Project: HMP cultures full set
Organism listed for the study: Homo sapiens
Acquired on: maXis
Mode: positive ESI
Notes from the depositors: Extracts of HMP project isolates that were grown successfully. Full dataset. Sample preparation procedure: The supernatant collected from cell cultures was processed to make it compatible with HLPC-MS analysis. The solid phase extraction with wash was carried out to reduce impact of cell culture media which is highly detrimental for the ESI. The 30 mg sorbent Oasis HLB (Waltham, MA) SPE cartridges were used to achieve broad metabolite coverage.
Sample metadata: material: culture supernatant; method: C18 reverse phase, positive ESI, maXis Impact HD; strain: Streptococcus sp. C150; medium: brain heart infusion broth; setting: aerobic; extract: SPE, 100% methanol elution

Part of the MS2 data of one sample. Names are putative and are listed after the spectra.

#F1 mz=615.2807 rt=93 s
615.2798 / 1000 C26H43N6O9S+ (precursor); 247.1111 / 515; 129.1021 / 222 C6H13N2O+; 369.1773 / 121; 240.1334 / 99 C11H18N3O3+; 150.0579 / 75 C5H12NO2S+; 181.0971 / 75 C9H13N2O2+; 376.1515 / 63; 248.1172 / 61; 222.1243 / 60; 205.0982 / 56; 286.1392 / 50 C12H20N3O5+; 597.2690 / 49 C26H41N6O8S+ (loss of H2O); 209.0924 / 45 C10H13N2O3+; 199.1111 / 39 C14H15O+; 84.0791 / 38; 358.1452 / 33; 139.0865 / 31 C7H11N2O+; 241.1372 / 29; 484.2278 / 27; 102.0524 / 27; 177.1002 / 25
#F2 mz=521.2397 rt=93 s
261.1240 / 1000 C14H17N2O3+; 262.1273 / 189; 136.0752 / 130 C8H10NO+; 155.0809 / 65 C7H11N2O2+; 107.0486 / 53 C7H7O+; 233.1264 / 43 C13H17N2O2+
#F3 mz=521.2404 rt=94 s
261.1235 / 1000 C14H17N2O3+; 136.0761 / 189 C8H10NO+; 262.1272 / 185; 154.0739 / 83; 299.0922 / 63; 155.0804 / 61 C7H11N2O2+; 318.1330 / 47 C17H20NO5+; 281.0816 / 46
#F4 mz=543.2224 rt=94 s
283.1059 / 1000; 345.0752 / 216 C21H13O5+ (loss of C7H19N4NaO); 299.0701 / 208 C20H11O3+; 373.1739 / 130; 363.0888 / 129; 317.0820 / 121 C20H13O4+; 335.0900 / 110; 284.1113 / 103; 346.0786 / 50
#F5 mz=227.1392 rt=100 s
227.1393 / 1000 C11H19N2O3+ (precursor); 86.0960 / 224 C5H12N+ (loss of C6H7NO3); 170.0681 / 119 C7H10N2O3+•; 86.0589 / 95 C4H8NO+ (loss of C7H11NO2); 199.1451 / 81 C10H19N2O2+ (loss of CO); 116.0697 / 61 C5H10NO2+ (loss of C6H9NO); 129.1021 / 54 C6H13N2O+ (loss of C5H6O2); 153.1407 / 53; 171.0746 / 33 C7H11N2O3+ (loss of C4H8); 114.0893 / 31; 87.0986 / 27; 136.1143 / 24; 181.1343 / 22 C10H17N2O+ (loss of CH2O2); 183.1489 / 18 C10H19N2O+ (loss of CO2); 114.0526 / 17; 84.0791 / 17; 145.9277 / 15; 154.1218 / 14 C9H16NO+ (loss of C2H3NO2); 207.0841 / 14; 115.0909 / 14; 131.0531 / 14; 181.0967 / 14 C9H13N2O2+ (loss of C2H6O)
#F6 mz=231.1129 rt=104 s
158.0959 / 1000 C11H12N+ (loss of C2H3NO2); 214.0867 / 373 C13H12NO2+ (loss of NH3); 231.1137 / 351 C13H15N2O2+ (precursor); 188.0694 / 258 C11H10NO2+ (loss of C2H5N); 143.0714 / 171 C10H9N+•; 168.0803 / 161 C12H10N+ (loss of CH5NO2); 130.0651 / 139 C9H8N+ (loss of C4H7NO2); 154.0619 / 119; 159.0974 / 110; 215.0905 / 65; 185.1040 / 62; 144.0741 / 44; 169.0837 / 44; 156.0809 / 44
#F7 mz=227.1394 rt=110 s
227.1397 / 1000 C11H19N2O3+ (precursor); 86.0594 / 108 C4H8NO+ (loss of C7H11NO2); 86.0961 / 77 C5H12N+ (loss of C6H7NO3); 199.1446 / 41 C10H19N2O2+ (loss of CO); 114.0557 / 38 C5H8NO2+ (loss of C6H11NO); 114.0911 / 23 C6H12NO+ (loss of C5H7NO2); 136.1110 / 20 C9H14N+ (loss of C2H5NO3); 153.1388 / 13 C9H17N2+ (loss of C2H2O3); 143.0812 / 11 C6H11N2O2+ (loss of C5H8O); 170.0672 / 11; 181.0945 / 9; 210.1146 / 7; 183.1495 / 6 C10H19N2O+ (loss of CO2); 154.1256 / 6; 87.0631 / 6
#F8 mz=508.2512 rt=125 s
508.2501 / 1000 C22H34N7O7+ (precursor); 110.0711 / 377 C5H8N3+; 227.1145 / 139; 419.2051 / 107; 391.2114 / 73; 86.0964 / 61 C5H12N+; 83.0618 / 37; 209.1010 / 26 C8H17O6+; 93.0450 / 24 C5H5N2+; 420.2077 / 22; 111.0682 / 21; 169.0611 / 21 C7H9N2O3+; 490.2527 / 20; 156.0790 / 18; 245.1434 / 18; 155.0819 / 17 C7H11N2O2+; 506.2255 / 15
#F9 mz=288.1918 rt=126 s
86.0958 / 1000 C5H12N+; 129.1014 / 915 C6H13N2O+ (loss of C7H13NO3); 157.0965 / 309 C7H13N2O2+ (loss of C6H13NO2); 175.1078 / 167 C7H15N2O3+ (loss of C6H11NO); 132.1019 / 143 C6H14NO2+ (loss of C7H12N2O2); 118.0850 / 134 C5H12NO2+ (loss of C8H14N2O2); 171.1132 / 129 C8H15N2O2+ (loss of C5H11NO2); 87.0980 / 113; 120.0804 / 69 C8H10N+ (loss of C5H16N2O4); 288.1956 / 66; 130.0652 / 60 C9H8N+ (loss of C4H18N2O4); 143.1186 / 56 C7H15N2O+ (loss of C6H11NO3); 84.0444 / 47 C4H6NO+; 245.1346 / 42
#F10 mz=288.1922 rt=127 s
86.0957 / 1000 C5H12N+; 129.1022 / 342 C6H13N2O+ (loss of C7H13NO3); 171.1132 / 204 C8H15N2O2+ (loss of C5H11NO2); 175.1079 / 148 C7H15N2O3+ (loss of C6H11NO); 143.1194 / 89; 87.0992 / 86; 157.0968 / 84 C7H13N2O2+ (loss of C6H13NO2); 118.0867 / 67 C5H12NO2+ (loss of C8H14N2O2); 84.0437 / 62 C4H6NO+; 288.1924 / 61 C13H26N3O4+ (precursor); 130.0659 / 58 C9H8N+ (loss of C4H18N2O4); 132.1018 / 49 C6H14NO2+ (loss of C7H12N2O2)
#F11 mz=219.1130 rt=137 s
120.0800 / 1000 C8H10N+ (loss of C4H5NO2); 219.1135 / 861 C12H15N2O2+ (precursor); 191.1170 / 183 C11H15N2O+ (loss of CO); 146.0953 / 174 C10H12N+ (loss of C2H3NO2); 103.0546 / 107 C8H7+ (loss of C4H8N2O2); 121.0832 / 86; 128.0591 / 63; 131.0475 / 63; 113.0327 / 57; 174.0941 / 52; 91.0545 / 47 C7H7+ (loss of C5H8N2O2)
#F12 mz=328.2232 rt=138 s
229.1542 / 1000 C11H21N2O3+ (loss of C5H9NO); 328.2235 / 205 C16H30N3O4+ (precursor); 197.1288 / 185 C10H17N2O2+ (loss of C6H13NO2); 169.1334 / 182 C9H17N2O+ (loss of C7H13NO3); 230.1575 / 97; 183.1489 / 85 C10H19N2O+ (loss of C6H11NO3); 86.0958 / 77 C5H12N+; 231.1717 / 57; 211.1446 / 55 C11H19N2O2+ (loss of C5H11NO2)
#F13 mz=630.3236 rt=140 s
630.3239 / 1000 C30H44N7O8+ (precursor); 244.1290 / 589; 129.1014 / 185 C6H13N2O+; 147.0758 / 160 C5H11N2O3+; 391.1963 / 80 C19H27N4O5+; 120.0800 / 79 C8H10N+; 245.1311 / 74; 130.0490 / 69 C5H8NO3+; 240.1336 / 58 C11H18N3O3+; 369.1920 / 54; 84.0802 / 50 C5H10N+; 222.1251 / 49; 227.1027 / 43; 627.3708 / 32; 387.2029 / 29; 309.1920 / 25
#F14 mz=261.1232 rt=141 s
261.1232 / 1000 C14H17N2O3+ (precursor); 120.0801 / 482 C8H10N+ (loss of C6H7NO3); 86.0592 / 178; 170.0684 / 141 C7H10N2O3+•; 114.0542 / 75 C5H8NO2+ (loss of C9H9NO); 233.1293 / 54 C13H17N2O2+ (loss of CO); 121.0842 / 38; 169.0604 / 23
#F15 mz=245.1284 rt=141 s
228.1015 / 1000 C14H14NO2+ (loss of NH3); 172.1120 / 966 C12H14N+ (loss of C2H3NO2); 245.1284 / 733 C14H17N2O2+ (precursor); 182.0959 / 514 C13H12N+ (loss of CH5NO2); 167.0722 / 448 C12H9N+•; 171.1042 / 369 C12H13N+•; 168.0798 / 292 C12H10N+ (loss of C2H7NO2); 170.0953 / 282 C12H12N+ (loss of C2H5NO2); 157.0889 / 171 C11H11N+•; 130.0646 / 137 C9H8N+ (loss of C5H9NO2); 229.1044 / 136; 188.0693 / 128 C11H10NO2+ (loss of C3H7N); 158.0961 / 121 C11H12N+ (loss of C3H5NO2); 116.0708 / 114 C5H10NO2+ (loss of C9H7N); 144.0810 / 113 C10H10N+ (loss of C4H7NO2); 156.0803 / 103 C11H10N+ (loss of C3H7NO2); 183.0997 / 100; 173.1152 / 98; 146.0595 / 55 C9H8NO+ (loss of C5H9NO); 131.0705 / 44; 143.0721 / 44; 117.0580 / 43
#F16 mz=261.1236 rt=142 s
261.1235 / 1000 C14H17N2O3+ (precursor); 120.0800 / 828 C8H10N+ (loss of C6H7NO3); 86.0589 / 304 C4H8NO+ (loss of C10H9NO2); 170.0668 / 304 C7H10N2O3+•; 114.0530 / 116; 121.0852 / 86; 170.0990 / 77; 233.1264 / 55 C13H17N2O2+ (loss of CO); 103.0513 / 44; 136.0747 / 43 C8H10NO+ (loss of C6H7NO2); 116.0695 / 35 C5H10NO2+ (loss of C9H7NO); 148.0773 / 34; 171.0731 / 33
#F17 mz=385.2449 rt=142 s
215.1392 / 1000 C10H19N2O3+ (loss of C8H14N2O2); 272.1607 / 350 C12H22N3O4+ (loss of C6H11NO); 385.2458 / 103 C18H33N4O5+ (precursor); 155.0811 / 97 C7H11N2O2+; 216.1424 / 95; 127.0863 / 79 C6H11N2O+; 86.0956 / 73 C5H12N+
#F18 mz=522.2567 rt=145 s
302.1716 / 1000; 86.0593 / 234 C4H8NO+; 136.0748 / 189 C8H10NO+; 303.1745 / 135; 171.0768 / 109 C7H11N2O3+; 143.0821 / 94 C6H11N2O2+; 193.0980 / 91 C10H13N2O2+; 86.0963 / 50 C5H12N+
#F19 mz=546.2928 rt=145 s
376.1874 / 1000; 261.1238 / 883 C14H17N2O3+; 233.1284 / 511 C13H17N2O2+; 136.0754 / 376 C8H10NO+; 377.1897 / 223; 116.0689 / 197; 143.1176 / 174 C7H15N2O+; 279.1352 / 124; 262.1263 / 121; 268.1654 / 97 C13H22N3O3+; 171.1127 / 92 C8H15N2O2+; 234.1310 / 53; 403.2394 / 47 C26H31N2O2+ (loss of CH9N3O5); 431.2268 / 46 C22H31N4O5+ (loss of C5H9NO2); 120.0801 / 46 C8H10N+; 288.1518 / 43 C7H22N5O7+; 546.2982 / 43; 155.0808 / 41 C7H11N2O2+
#F20 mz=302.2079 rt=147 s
143.1183 / 1000 C7H15N2O+ (loss of C7H13NO3); 86.0952 / 498 C5H12N+; 171.1135 / 188; 132.1007 / 140 C6H14NO2+ (loss of C8H14N2O2); 144.1219 / 70; 120.0822 / 52
#F21 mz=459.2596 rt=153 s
360.1910 / 1000 C19H26N3O4+ (loss of C5H9NO); 197.1281 / 633 C10H17N2O2+; 263.1389 / 428 C14H19N2O3+ (loss of C10H16N2O2); 169.1328 / 286 C9H17N2O+; 459.2583 / 197 C24H35N4O5+ (precursor); 361.1927 / 175; 86.0937 / 105; 229.1524 / 87 C11H21N2O3+; 98.0590 / 83 C5H8NO+; 120.0799 / 79 C8H10N+; 198.1310 / 60; 116.0699 / 56 C5H10NO2+; 110.0700 / 53 C5H8N3+; 126.0531 / 48
#F22 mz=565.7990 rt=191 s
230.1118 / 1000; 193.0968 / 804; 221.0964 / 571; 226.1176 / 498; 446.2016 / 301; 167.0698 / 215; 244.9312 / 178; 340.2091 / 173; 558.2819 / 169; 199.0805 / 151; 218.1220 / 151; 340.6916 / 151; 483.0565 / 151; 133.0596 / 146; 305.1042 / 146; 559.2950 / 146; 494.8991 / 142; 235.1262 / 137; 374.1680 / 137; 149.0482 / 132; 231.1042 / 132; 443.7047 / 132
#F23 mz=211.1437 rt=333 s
211.1428 / 1000 C11H19N2O2+ (precursor); 183.1488 / 198 C10H19N2O+ (loss of CO); 117.9964 / 97; 97.0640 / 79 C6H9O+ (loss of C5H10N2O); 98.0595 / 72 C5H8NO+ (loss of C6H11NO); 183.0734 / 72; 130.9972 / 68; 154.0651 / 68; 168.9752 / 43
#F24 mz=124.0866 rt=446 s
124.0879 / 1000 C6H10N3+ (precursor); 83.0600 / 180 C4H7N2+ (loss of C2H3N); 106.0715 / 65; 105.0723 / 48; 116.9704 / 48
#F25 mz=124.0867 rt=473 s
124.0855 / 1000 C6H10N3+ (precursor); 107.0590 / 41 C6H7N2+ (loss of NH3); 115.9618 / 28; 106.0716 / 26; 83.0591 / 24 C4H7N2+ (loss of C2H3N)

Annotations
F1 (615.2807): C26H43N6O9S+; most likely C26H42N6O9S as [M+H]+. No structure assigned. Likely class: Polypeptides.
Possible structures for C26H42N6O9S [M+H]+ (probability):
- 23% CSCCC(NC(=O)C1CCCN1C(=O)C(CCC(=O)O)NC(=O)C(CCCCN)NC(=O)C1CCC(=O)N1)C(=O)O (in silico)
- 77% other
F2 (521.2397): The ion is C28H33N4O6+. Likely class: Carboxylic acids and derivatives. (p = 1.00)
F3 (521.2404): The ion is C28H33N4O6+. Likely class: Carboxylic acids and derivatives. (p = 1.00)
F4 (543.2224): The ion is C28H32N4NaO6+. Likely class: Carboxylic acids and derivatives. (p = 0.98)
F5 (227.1392): The ion is C11H19N2O3+. Likely class: Carboxylic acids and derivatives. (p = 1.00)
F6 (231.1129): Tentative: Tetrahydroharman-3-carboxylic acid (C13H14N2O2, [M+H]+), CC1NC(C(=O)O)Cc2c1[nH]c1ccccc21, or a close isomer. (Alkaloids and derivatives > Harmala alkaloids)
F7 (227.1394): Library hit: cyclo(L-Leu-L-4-Hyp); C11H18N2O3; [M+H]+; CC(C)CC1NC(=O)C2CC(O)CN2C1=O. Stereochemistry is not determined. (Carboxylic acids and derivatives)
F8 (508.2512): C22H34N7O7+; most likely C22H33N7O7 as [M+H]+. No structure assigned. Likely class: Polypeptides. (p = 0.92).
Possible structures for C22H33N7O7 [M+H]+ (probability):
- 21% CCC(C)C(NC(=O)CNC(=O)C1CCC(=O)N1)C(=O)NC(Cc1cnc[nH]1)C(=O)NC(C)C(=O)O (in silico)
- 79% other
F9 (288.1918): C13H26N3O4+; most likely C13H25N3O4 as [M+H]+. No structure assigned.
Possible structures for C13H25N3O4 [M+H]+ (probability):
- 10% Gly-Val-Leu, CC(C)CC(NC(=O)C(NC(=O)CN)C(C)C)C(=O)O
- 8% Gly-Leu-Val, CC(C)CC(NC(=O)CN)C(=O)NC(C(=O)O)C(C)C
- 7% Leu-Gly-Val, CC(C)CC(N)C(=O)NCC(=O)NC(C(=O)O)C(C)C
- 6% Gly-Ile-Val, CCC(C)C(NC(=O)CN)C(=O)NC(C(=O)O)C(C)C
- 5% Gly-Val-Ile, CCC(C)C(NC(=O)C(NC(=O)CN)C(C)C)C(=O)O
- 64% other
F10 (288.1922): C13H26N3O4+; most likely C13H25N3O4 as [M+H]+. No structure assigned.
Possible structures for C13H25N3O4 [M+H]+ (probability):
- 10% Gly-Val-Leu, CC(C)CC(NC(=O)C(NC(=O)CN)C(C)C)C(=O)O
- 8% Gly-Leu-Val, CC(C)CC(NC(=O)CN)C(=O)NC(C(=O)O)C(C)C
- 7% Leu-Gly-Val, CC(C)CC(N)C(=O)NCC(=O)NC(C(=O)O)C(C)C
- 6% Gly-Ile-Val, CCC(C)C(NC(=O)CN)C(=O)NC(C(=O)O)C(C)C
- 5% Gly-Val-Ile, CCC(C)C(NC(=O)C(NC(=O)CN)C(C)C)C(=O)O
- 64% other
F11 (219.1130): C12H15N2O2+; most likely C12H14N2O2 as [M+H]+. No structure assigned. Likely class: Carboxylic acids and derivatives.
Possible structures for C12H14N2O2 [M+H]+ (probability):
- 45% Cyclo(L-Phe-Ala), CC1NC(=O)C(Cc2ccccc2)NC1=O
- 55% other
F12 (328.2232): C16H30N3O4+; most likely C16H29N3O4 as [M+H]+. No structure assigned. Likely class: Carboxylic acids and derivatives.
Possible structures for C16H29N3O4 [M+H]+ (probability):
- 44% Diprotin B, CC(C)CC(NC(=O)C1CCCN1C(=O)C(N)C(C)C)C(=O)O
- 30% CCC(C)C(NC(=O)C1CCCN1C(=O)C(N)C(C)C)C(=O)O
- 26% other
F13 (630.3236): C30H44N7O8+; most likely C30H43N7O8 as [M+H]+. No structure assigned. Likely class: Polypeptides. (p = 0.95).
Possible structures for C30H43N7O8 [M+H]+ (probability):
- 23% NCCCCC(NC(=O)C1CCC(=O)N1)C(=O)NC(Cc1ccccc1)C(=O)N1CCCC1C(=O)NC(CCC(N)=O)C(=O)O (in silico)
- 77% other
F14 (261.1232): Tentative: cyclo(Phe-4-Hyp) (C14H16N2O3, [M+H]+), O=C1NC(Cc2ccccc2)C(=O)N2CC(O)CC12, or a close isomer. Class: Organic acids and derivatives > Carboxylic acids and derivatives.
F15 (245.1284): The ion is C14H17N2O2+. Possibly formed in the source. (p = 1.00)
F16 (261.1236): The ion is C14H17N2O3+. Likely class: Carboxylic acids and derivatives. (p = 1.00)
F17 (385.2449): C18H33N4O5+; most likely C18H32N4O5 as [M+H]+. No structure assigned. Likely class: Polypeptides.
Possible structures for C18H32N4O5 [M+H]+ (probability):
- 11% CCC(C)C(N)C(=O)NCC(=O)N1CCCC1C(=O)NC(C(=O)O)C(C)C (in silico)
- 11% CC(C)CC(N)C(=O)NCC(=O)N1CCCC1C(=O)NC(C(=O)O)C(C)C (in silico)
- 78% other
F18 (522.2567): C24H36N5O8+; most likely C24H35N5O8 as [M+H]+. No structure assigned. Likely class: Carboxylic acids and derivatives. (p = 0.97).
Possible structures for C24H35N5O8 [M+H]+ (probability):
- 6% CC(C)CC(NC(=O)CNC(=O)C1CC(O)CN1C(=O)C(Cc1ccc(O)cc1)NC(=O)CN)C(=O)O (in silico)
- 4% CCC(C)C(NC(=O)CNC(=O)C1CC(O)CN1C(=O)C(Cc1ccc(O)cc1)NC(=O)CN)C(=O)O (in silico)
- 90% other
F19 (546.2928): C27H40N5O7+; most likely C27H39N5O7 as [M+H]+. No structure assigned. Likely class: Polypeptides. (p = 0.99).
Possible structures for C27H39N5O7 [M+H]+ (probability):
- 9% CC(N)C(=O)NC(C(=O)N1CCCC1C(=O)NC(Cc1ccc(O)cc1)C(=O)N1CCCC1C(=O)O)C(C)C
- 3% CCC(C)C(NC(=O)CN)C(=O)N1CCCC1C(=O)NC(Cc1ccc(O)cc1)C(=O)N1CCCC1C(=O)O (in silico)
- 88% other
F20 (302.2079): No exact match. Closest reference: ValylIsoleucine, CCC(C)C(NC(=O)C(N)C(C)C)C(=O)O ([M+H]+ 231.1703), shifted by +71.0371 (+C3H5NO). Ion C14H28N3O4+, neutral C14H27N3O4. Treat the relationship as a lead only.
F21 (459.2596): C24H35N4O5+; most likely C24H34N4O5 as [M+H]+. No structure assigned. Likely class: Polypeptides.
Possible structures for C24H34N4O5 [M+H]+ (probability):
- 23% CC(C)C(N)C(=O)N1CCCC1C(=O)N1CCCC1C(=O)NC(Cc1ccccc1)C(=O)O (in silico)
- 77% other
F22 (565.7990): Not annotated.
F23 (211.1437): C11H19N2O2+; most likely C11H18N2O2 as [M+H]+. No structure assigned. Likely class: Carboxylic acids and derivatives. (p = 0.95).
Possible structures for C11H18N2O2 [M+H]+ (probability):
- 34% Cyclo(proline-leucine), CC(C)CC1NC(=O)C2CCCN2C1=O
- 66% other
F24 (124.0866): The ion is C6H10N3+.
F25 (124.0867): The ion is C6H10N3+.
